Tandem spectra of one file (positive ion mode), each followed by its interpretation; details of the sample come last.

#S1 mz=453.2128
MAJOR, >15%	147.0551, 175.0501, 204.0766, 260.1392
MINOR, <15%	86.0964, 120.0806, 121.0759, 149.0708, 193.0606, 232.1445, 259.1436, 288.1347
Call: C24H28N4O5, [M+H]+: CC(C)CC(NC(=O)N1CC(=O)Nc2ccccc21)C(=O)NC(Cc1ccccc1)C(=O)O or an isomer (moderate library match). Alternative with the same formula: CCC(C)C(NC(=O)N1CC(=O)Nc2ccccc21)C(=O)NC(Cc1ccccc1)C(=O)O. It comes off at 5.8 min.

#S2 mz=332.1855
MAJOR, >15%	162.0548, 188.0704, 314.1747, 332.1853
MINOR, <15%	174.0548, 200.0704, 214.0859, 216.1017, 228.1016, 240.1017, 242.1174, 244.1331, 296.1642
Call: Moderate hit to Bucharidine, CC(c1c(O)nc2ccccc2c1O)C1(C)CCC(O)C(C)(C)O1; C19H25NO4 as [M+H]+. The formula is firmer than the structure. It comes off at 5.8 min.

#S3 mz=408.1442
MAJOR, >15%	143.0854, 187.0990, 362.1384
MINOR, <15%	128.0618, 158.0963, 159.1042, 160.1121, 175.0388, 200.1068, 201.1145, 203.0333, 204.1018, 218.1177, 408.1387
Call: Level 3: C23H21NO6 | [M+H]+ | O=C(COc1ccc2ccc(=O)oc2c1)N1CCC(C(=O)O)(c2ccccc2)CC1 or isomer. It comes off at 5.8 min.

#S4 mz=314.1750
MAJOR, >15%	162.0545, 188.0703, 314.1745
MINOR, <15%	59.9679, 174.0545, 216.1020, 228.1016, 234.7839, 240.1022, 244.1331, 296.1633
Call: The ion is C19H24NO3+. Confidence 0.99. Co-elutes with S2, which gives this ion as a fragment: possibly formed in the source. It comes off at 5.8 min.

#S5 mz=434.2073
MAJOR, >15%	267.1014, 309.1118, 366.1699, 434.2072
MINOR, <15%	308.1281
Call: C25H27N3O4, [M+H]+: Cc1c(CCC(=O)NCCCn2ccnc2)c(=O)oc2cc3oc4c(c3cc12)CCCC4 or an isomer (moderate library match). It comes off at 5.9 min.

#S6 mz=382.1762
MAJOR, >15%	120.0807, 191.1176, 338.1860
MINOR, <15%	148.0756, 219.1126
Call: Likely formula C21H23N3O4 ([M+H]+, ion C21H24N3O4+). Confidence 0.79. It comes off at 5.9 min.

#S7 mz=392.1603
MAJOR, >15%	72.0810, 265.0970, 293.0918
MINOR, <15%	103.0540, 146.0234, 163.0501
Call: Ion formula probably C22H22N3O4+. Confidence 0.81. It comes off at 5.9 min.
Ranked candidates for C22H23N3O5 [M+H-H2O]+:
  CC(C)C(NC(=O)C(Cc1ccccc1)n1c(=O)[nH]c2ccccc2c1=O)C(=O)O, p=30%
  something else, p=70%

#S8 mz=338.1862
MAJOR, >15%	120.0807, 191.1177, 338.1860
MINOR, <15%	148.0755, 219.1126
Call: [M+H]+ of C20H23N3O2; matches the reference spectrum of NC(Cc1ccccc1)C(=O)N1CC2CC(C1)c1cccc(=O)n1C2. May be an in-source fragment of S6. It comes off at 5.9 min.

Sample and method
Mass spectrometer: Q Exactive
Preparation in this study: Natural product library mixture, with and without UV exposure, analysed by LC-MS on a Q Exactive.
Material: natural products mixture
Treatment: no UV (control)
Title: NIH Natural products mixture exposed to UV light
